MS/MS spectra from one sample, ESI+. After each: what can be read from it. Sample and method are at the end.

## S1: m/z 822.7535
[81.070,37][C6H9+]  [83.086,28][C6H11+]  [85.102,27][C6H13+]
[87.045,8][C4H7O2+]  [95.086,43][C7H11+]  [97.102,16][C7H13+]
[99.081,8][C6H11O+]  [109.102,21][C8H13+]  [111.081,11][C7H11O+]
[115.076,12][C6H11O2+]  [117.091,25][C6H13O2+]  [121.101,21][C9H13+]
[123.117,15][C9H15+]  [135.117,15][C10H15+]  [137.133,9][C10H17+]
[175.133,11][C9H19O3+]  [219.210,9][C16H27+]  [237.221,8]
[239.236,13]  [313.274,30][C19H37O3+]  [523.470,10]
[537.488,8][C34H65O4+]  [549.487,99][C35H65O4+]  [550.490,44]
[551.503,100][C35H67O4+]  [552.507,42]  [563.509,7]
[577.522,9][C37H69O4+]
What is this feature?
[M+NH4]+ of TG 48:1, C51H96O6 (rule-based lipid annotation). RT = 7.4 min

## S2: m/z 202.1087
[79.030,4][C4H3N2+]  [81.045,4]  [93.045,6][C5H5N2+]
[95.061,5][C5H7N2+]  [119.061,3]  [120.056,16][C6H6N3+ (C4H6N2 lost)]
[121.064,4]  [122.072,7][C6H8N3+ (C4H4N2 lost)]  [124.087,4][C6H10N3+ (C4H2N2 lost)]
[134.071,8][C7H8N3+ (C3H4N2 lost)]  [135.067,7][C6H7N4+ (C4H5N lost)]  [136.087,7][C7H10N3+ (C3H2N2 lost)]
[160.087,4]  [161.082,100][C8H9N4+ (C2H3N lost)]  [162.088,11]
[162.103,3]  [163.098,6][C8H11N4+ (C2HN lost)]  [175.098,7][C9H11N4+ (HCN lost)]
[179.093,10]  [187.099,3]  [202.109,34][C10H12N5+ (precursor)]
Best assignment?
Composition C10H12N5+; not identified further. RT = 7.4 min

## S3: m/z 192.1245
[83.061,10][C4H7N2+]  [95.061,10][C5H7N2+ (C4H7N3 lost)]  [97.077,10][C5H9N2+ (C4H5N3 lost)]
[98.072,6][C4H8N3+ (C5H6N2 lost)]  [108.056,7][C5H6N3+ (C4H8N2 lost)]  [109.076,25][C6H9N2+ (C3H5N3 lost)]
[110.072,59][C5H8N3+ (C4H6N2 lost)]  [111.080,18]  [111.093,14]
[112.087,25][C5H10N3+ (C4H4N2 lost)]  [122.071,11][C6H8N3+ (C3H6N2 lost)]  [124.087,16][C6H10N3+ (C3H4N2 lost)]
[133.078,10]  [134.071,17][C7H8N3+ (C2H6N2 lost)]  [135.044,7]
[136.087,23][C7H10N3+ (C2H4N2 lost)]  [138.103,7][C7H12N3+ (C2H2N2 lost)]  [148.087,8][C8H10N3+ (CH4N2 lost)]
[149.082,24][C7H9N4+ (C2H5N lost)]  [150.102,28][C8H12N3+ (CH2N2 lost)]  [151.098,47][C7H11N4+ (C2H3N lost)]
[152.107,11][C7H12N4+•]  [152.120,8]  [153.113,7][C7H13N4+ (C2HN lost)]
[165.116,7]  [175.098,26][C9H11N4+ (NH3 lost)]  [177.113,12]
[192.124,100][C9H14N5+ (precursor)]
Annotation?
Composition C9H14N5+; not identified further. RT = 7.4 min

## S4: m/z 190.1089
[80.050,14][C5H6N+]  [81.045,7][C4H5N2+]  [83.061,6][C4H7N2+]
[95.061,6][C5H7N2+ (C4H5N3 lost)]  [97.077,5][C5H9N2+ (C4H3N3 lost)]  [107.061,20][C6H7N2+ (C3H5N3 lost)]
[108.056,14][C5H6N3+ (C4H6N2 lost)]  [109.076,12][C6H9N2+ (C3H3N3 lost)]  [110.072,25][C5H8N3+ (C4H4N2 lost)]
[111.080,14]  [112.088,6][C5H10N3+ (C4H2N2 lost)]  [122.072,14][C6H8N3+ (C3H4N2 lost)]
[124.087,15][C6H10N3+ (C3H2N2 lost)]  [132.056,4]  [133.076,5][C8H9N2+ (CH3N3 lost)]
[134.071,7][C7H8N3+ (C2H4N2 lost)]  [136.087,6][C7H10N3+ (C2H2N2 lost)]  [148.087,31][C8H10N3+ (CH2N2 lost)]
[149.082,100][C7H9N4+ (C2H3N lost)]  [150.089,17]  [150.103,12][C8H12N3+ (CN2 lost)]
[151.098,13][C7H11N4+ (C2HN lost)]  [152.106,4]  [163.098,13][C8H11N4+ (HCN lost)]
[173.082,15][C9H9N4+ (NH3 lost)]  [174.102,4]  [175.098,8]
[190.109,50][C9H12N5+ (precursor)]
Annotation?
Composition C9H12N5+; not identified further. RT = 7.4 min

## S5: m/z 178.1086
[81.045,6][C4H5N2+ (C4H7N3 lost)]  [83.061,6][C4H7N2+ (C4H5N3 lost)]  [95.061,28][C5H7N2+ (C3H5N3 lost)]
[96.056,11][C4H6N3+ (C4H6N2 lost)]  [97.076,11][C5H9N2+ (C3H3N3 lost)]  [109.077,7][C6H9N2+ (C2H3N3 lost)]
[110.072,30][C5H8N3+ (C3H4N2 lost)]  [111.080,7]  [111.092,9][C6H11N2+ (C2HN3 lost)]
[112.087,12][C5H10N3+ (C3H2N2 lost)]  [119.049,7]  [120.056,8][C6H6N3+ (C2H6N2 lost)]
[121.076,6][C7H9N2+ (CH3N3 lost)]  [122.072,9][C6H8N3+ (C2H4N2 lost)]  [124.087,4]
[134.071,5][C7H8N3+ (CH4N2 lost)]  [135.067,4]  [136.087,45][C7H10N3+ (CH2N2 lost)]
[137.082,100][C6H9N4+ (C2H3N lost)]  [137.107,4]  [138.086,4]
[138.102,15][C7H12N3+ (CN2 lost)]  [151.097,5][C7H11N4+ (HCN lost)]  [154.097,5]
[155.975,8]  [161.082,12][C8H9N4+ (NH3 lost)]  [162.102,12]
[178.109,38][C8H12N5+ (precursor)]
Annotation?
Composition C8H12N5+; not identified further. RT = 7.4 min

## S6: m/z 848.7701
[79.056,16][C6H7+]  [81.071,55][C6H9+]  [83.086,41][C6H11+]
[85.103,13]  [87.045,25][C4H7O2+]  [95.086,74][C7H11+]
[97.102,31][C7H13+]  [99.082,20][C6H11O+]  [101.060,28][C5H9O2+]
[109.101,30][C8H13+]  [115.076,29][C6H11O2+]  [117.091,65][C6H13O2+]
[121.102,34][C9H13+]  [123.118,14]  [131.071,15][C6H11O3+]
[135.117,26][C10H15+]  [149.134,14]  [175.135,20][C12H17N+•]
[233.178,17][C15H23NO+•]  [265.256,18]  [549.488,100][C35H65O4+]
[550.491,49]  [551.513,21]  [575.503,49][C37H67O4+]
[576.516,22]  [577.518,70]  [578.522,39]
[603.538,31][C39H71O4+]
Identity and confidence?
[M+NH4]+ of TG 50:2, C53H98O6 (rule-based lipid annotation). Sum composition; the individual chains are not resolved. RT = 7.4 min

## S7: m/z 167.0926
[109.076,7][C6H9N2+ (CH2N2O lost)]  [111.092,4]  [122.072,5][C6H8N3+ (CH3NO lost)]
[124.087,12][C6H10N3+ (HNCO lost)]  [125.082,100][C5H9N4+ (C2H2O lost)]  [126.086,6]
[126.103,3]  [150.103,8]  [167.092,13][C7H11N4O+ (precursor)]
Which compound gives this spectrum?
Likely formula C7H10N4O ([M+H]+, ion C7H11N4O+). Class: Organonitrogen compounds. RT = 7.4 min.
Ranked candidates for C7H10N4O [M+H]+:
- CC(=O)Nc1nc(C)nc(C)n1 (in silico) 0.06
- CC(=O)Nc1nnc(C)c(C)n1 (in silico) 0.05
- N-[6-(methylamino)pyrimidin-4-yl]acetamide, CNc1cc(NC(C)=O)ncn1 0.04
- not listed 0.85

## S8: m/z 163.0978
[81.045,32][C4H5N2+ (C4H6N2 lost)]  [82.053,23]  [83.061,14][C4H7N2+ (C4H4N2 lost)]
[95.061,16][C5H7N2+ (C3H4N2 lost)]  [97.076,12][C5H9N2+ (C3H2N2 lost)]  [98.072,5][C4H8N3+ (C4H3N lost)]
[105.045,3]  [107.061,6][C6H7N2+ (C2H4N2 lost)]  [109.076,5][C6H9N2+ (C2H2N2 lost)]
[110.072,5][C5H8N3+ (C3H3N lost)]  [111.080,3]  [111.092,4]
[113.964,5]  [120.056,5][C6H6N3+ (C2H5N lost)]  [121.064,6]
[121.076,10][C7H9N2+ (CH2N2 lost)]  [122.072,92][C6H8N3+ (C2H3N lost)]  [123.067,6][C5H7N4+ (C3H4 lost)]
[123.079,28][C6H9N3+•]  [123.092,6][C7H11N2+ (CN2 lost)]  [124.088,13][C6H10N3+ (C2HN lost)]
[136.087,36][C7H10N3+ (HCN lost)]  [138.103,3]  [140.082,9]
[146.071,9][C8H8N3+ (NH3 lost)]  [147.091,3]  [148.087,9]
[163.098,100][C8H11N4+ (precursor)]
What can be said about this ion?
Composition C8H11N4+; not identified further. RT = 7.5 min

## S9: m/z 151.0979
[82.066,4][C5H8N+ (C2H3N3 lost)]  [83.061,11][C4H7N2+ (C3H4N2 lost)]  [84.056,5][C3H6N3+ (C4H5N lost)]
[85.077,6][C4H9N2+ (C3H2N2 lost)]  [88.005,9]  [93.045,4][C5H5N2+ (C2H6N2 lost)]
[95.061,10][C5H7N2+ (C2H4N2 lost)]  [97.010,4]  [97.076,8][C5H9N2+ (C2H2N2 lost)]
[107.061,4][C6H7N2+ (CH4N2 lost)]  [109.076,19][C6H9N2+ (CH2N2 lost)]  [110.072,61][C5H8N3+ (C2H3N lost)]
[111.079,100]  [111.091,17][C6H11N2+ (CN2 lost)]  [112.088,31][C5H10N3+ (C2HN lost)]
[122.071,6][C6H8N3+ (CH3N lost)]  [124.087,18][C6H10N3+ (HCN lost)]  [134.071,12][C7H8N3+ (NH3 lost)]
[135.092,5]  [136.087,11]  [151.098,89][C7H11N4+ (precursor)]
Annotation?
Composition C7H11N4+; not identified further. RT = 7.5 min

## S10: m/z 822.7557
[81.070,38][C6H9+]  [83.086,30][C6H11+]  [85.102,27][C6H13+]
[87.045,11][C4H7O2+]  [95.086,48][C7H11+]  [97.102,20][C7H13+]
[99.082,8]  [101.060,8][C5H9O2+]  [109.102,29][C8H13+]
[111.081,11][C7H11O+]  [111.118,7]  [115.076,12][C6H11O2+]
[117.091,30][C6H13O2+]  [121.101,24][C9H13+]  [123.117,15][C9H15+]
[135.117,18][C10H15+]  [137.134,10]  [175.133,12][C9H19O3+]
[237.221,9][C16H29O+]  [239.236,11]  [313.273,31]
[523.474,12][C33H63O4+]  [537.490,11][C34H65O4+]  [549.487,100][C35H65O4+]
[550.491,41]  [551.503,100][C35H67O4+]  [552.507,43]
[577.517,9]
Annotation?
Lipid: TG 48:1 (C51H96O6, [M+NH4]+). RT = 7.5 min

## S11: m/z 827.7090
[81.070,8][C6H9+]  [83.086,6][C6H11+]  [85.102,5][C6H13+]
[87.045,5][C4H7O2+]  [95.086,8][C7H11+]  [97.066,1][C6H9O+]
[97.102,5][C7H13+]  [101.061,3][C5H9O2+]  [109.102,5][C8H13+]
[111.082,3]  [115.076,5][C6H11O2+]  [117.091,9][C6H13O2+]
[121.103,4]  [123.118,4]  [135.119,3]
[137.134,2][C10H17+]  [175.135,3]  [309.282,1]
[313.279,2]  [549.486,6][C33H66NaO4+]  [550.501,3]
[551.500,5]  [552.520,3]  [571.471,10][C35H64NaO4+]
[572.475,5]  [573.485,6][C35H66NaO4+]  [574.492,2]
[827.709,100][C51H96NaO6+ (precursor)]
What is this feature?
Best ion formula, uncertain: C51H96NaO6+. RT = 7.5 min

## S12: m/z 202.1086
[79.030,5][C4H3N2+]  [81.045,4]  [93.045,8][C5H5N2+]
[95.061,6][C5H7N2+]  [107.061,3]  [110.072,3]
[119.060,3]  [120.056,20][C6H6N3+ (C4H6N2 lost)]  [121.064,6]
[122.072,7][C6H8N3+ (C4H4N2 lost)]  [124.087,3]  [134.071,9][C7H8N3+ (C3H4N2 lost)]
[135.066,8][C6H7N4+ (C4H5N lost)]  [136.087,7][C7H10N3+ (C3H2N2 lost)]  [149.082,3]
[160.086,4]  [161.082,100][C8H9N4+ (C2H3N lost)]  [162.077,5][C7H8N5+ (C3H4 lost)]
[162.088,11]  [163.098,8][C8H11N4+ (C2HN lost)]  [175.098,7][C9H11N4+ (HCN lost)]
[179.093,11]  [187.098,3]  [202.109,34][C10H12N5+ (precursor)]
Best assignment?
Composition C10H12N5+; not identified further. RT = 7.5 min

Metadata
Sample origin: Homo sapiens
Instrument: Q Exactive
Study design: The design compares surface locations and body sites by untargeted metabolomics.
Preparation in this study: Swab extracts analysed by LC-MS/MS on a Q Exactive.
Material: skin swab
Data set: MS Human habitat Group 3
